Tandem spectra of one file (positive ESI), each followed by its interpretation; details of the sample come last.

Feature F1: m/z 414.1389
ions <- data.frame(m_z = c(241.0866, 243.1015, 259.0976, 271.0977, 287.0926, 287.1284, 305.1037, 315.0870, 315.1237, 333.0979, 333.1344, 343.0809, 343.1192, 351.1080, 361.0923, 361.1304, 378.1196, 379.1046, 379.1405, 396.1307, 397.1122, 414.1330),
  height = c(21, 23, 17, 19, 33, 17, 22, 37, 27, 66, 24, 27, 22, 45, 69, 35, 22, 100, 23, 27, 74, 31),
  ion = c("C15H13O3+", "C15H15O3+", "C15H15O4+", "C16H15O4+", "C16H15O5+", "C17H19O4+", "C16H17O6+", "C17H15O6+ (loss of CH9NO4)", NA, "C17H17O7+ (loss of CH7NO3)", NA, NA, NA, "C17H19O8+ (loss of CH5NO2)", "C18H17O8+ (loss of 2 H2O + NH3)", NA, "C18H20NO8+ (loss of 2 H2O)", "C18H19O9+ (loss of H2O + NH3)", NA, "C18H22NO9+ (loss of H2O)", NA, NA))
Annotation: The ion is C18H24NO10+. Confidence 0.96. Retention 120 s.

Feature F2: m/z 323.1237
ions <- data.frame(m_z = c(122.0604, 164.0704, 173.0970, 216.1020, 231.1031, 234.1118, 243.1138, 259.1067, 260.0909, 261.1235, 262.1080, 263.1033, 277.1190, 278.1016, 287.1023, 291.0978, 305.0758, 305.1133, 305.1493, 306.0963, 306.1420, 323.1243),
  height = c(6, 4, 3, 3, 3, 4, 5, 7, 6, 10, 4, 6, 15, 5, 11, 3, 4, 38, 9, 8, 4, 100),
  ion = c("C7H8NO+", "C9H10NO2+", NA, "C13H14NO2+", "C14H15O3+ (loss of CH4N2O3)", NA, "C14H15N2O2+ (loss of CH4O4)", "C11H17NO6+•", NA, "C14H17N2O3+ (loss of CH2O3)", "C14H16NO4+ (loss of CH3NO2)", "C13H15N2O4+ (loss of C2H4O2)", "C14H17N2O4+ (loss of CH2O2)", NA, NA, "C14H15N2O5+ (loss of CH4O)", NA, "C15H17N2O5+ (loss of H2O)", NA, NA, NA, "precursor"))
Annotation: The ion is C15H19N2O6+. Confidence 0.99. Retention 119 s.

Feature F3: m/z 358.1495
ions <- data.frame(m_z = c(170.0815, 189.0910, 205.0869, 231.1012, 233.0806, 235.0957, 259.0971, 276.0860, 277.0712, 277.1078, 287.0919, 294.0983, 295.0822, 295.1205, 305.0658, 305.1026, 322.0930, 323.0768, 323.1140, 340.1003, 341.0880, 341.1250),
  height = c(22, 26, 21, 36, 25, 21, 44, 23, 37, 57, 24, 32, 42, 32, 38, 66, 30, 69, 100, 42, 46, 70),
  ion = c("C8H12NO3+", "C12H13O2+", "C12H13O3+", NA, "C13H13O4+", NA, "C15H15O4+ (loss of CH9NO4)", NA, "C14H13O6+ (loss of C2H11NO2)", "C15H17O5+ (loss of CH7NO3)", "C16H15O5+ (loss of H9NO3)", "C14H16NO6+ (loss of C2H8O2)", "C14H15O7+ (loss of C2H9NO)", NA, NA, "C16H17O6+ (loss of 2 H2O + NH3)", NA, NA, "C16H19O7+ (loss of H2O + NH3)", NA, NA, "C16H21O8+ (loss of NH3)"))
Annotation: The ion is C16H24NO8+. Confidence 0.99. Retention 124 s.

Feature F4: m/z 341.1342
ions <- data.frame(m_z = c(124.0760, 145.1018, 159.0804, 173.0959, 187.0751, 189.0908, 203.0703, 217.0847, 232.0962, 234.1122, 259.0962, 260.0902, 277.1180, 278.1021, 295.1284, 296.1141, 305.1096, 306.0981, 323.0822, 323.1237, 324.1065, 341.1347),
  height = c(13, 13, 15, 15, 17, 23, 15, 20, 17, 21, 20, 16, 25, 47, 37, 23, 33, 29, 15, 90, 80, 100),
  ion = c("C7H10NO+", NA, "C11H11O+", NA, "C12H11O2+", "C12H13O2+", "C12H11O3+", NA, NA, "C13H16NO3+", NA, "C11H16O7+•", NA, NA, NA, "C14H18NO6+ (loss of CH3NO)", NA, "C15H16NO6+ (loss of H2O + NH3)", NA, "C15H19N2O6+ (loss of H2O)", NA, "precursor"))
Annotation: The ion is C15H21N2O7+. Confidence 0.99. Retention 133 s.

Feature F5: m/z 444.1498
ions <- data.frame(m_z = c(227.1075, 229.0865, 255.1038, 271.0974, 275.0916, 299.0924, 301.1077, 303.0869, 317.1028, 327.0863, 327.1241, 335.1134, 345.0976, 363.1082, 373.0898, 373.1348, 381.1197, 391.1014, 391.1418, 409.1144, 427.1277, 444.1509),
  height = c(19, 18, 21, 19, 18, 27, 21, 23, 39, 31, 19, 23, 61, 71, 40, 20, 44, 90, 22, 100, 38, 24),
  ion = c("C15H15O2+", "C14H13O3+", NA, "C16H15O4+", "C15H15O5+", "C17H15O5+", "C17H17O5+", "C16H15O6+", "C17H17O6+", "C18H15O6+", NA, "C17H19O7+", "C18H17O7+ (loss of CH9NO4)", "C18H19O8+ (loss of CH7NO3)", NA, NA, "C18H21O9+ (loss of CH5NO2)", NA, NA, "C19H21O10+ (loss of H2O + NH3)", NA, "precursor"))
Annotation: C19H26NO11+; most likely C19H22O11 as [M+NH4]+. No structure assigned. Confidence 0.97. Retention 129 s.

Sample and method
Source given for the study: environmental samples
Acquired on: Q Exactive
Preparation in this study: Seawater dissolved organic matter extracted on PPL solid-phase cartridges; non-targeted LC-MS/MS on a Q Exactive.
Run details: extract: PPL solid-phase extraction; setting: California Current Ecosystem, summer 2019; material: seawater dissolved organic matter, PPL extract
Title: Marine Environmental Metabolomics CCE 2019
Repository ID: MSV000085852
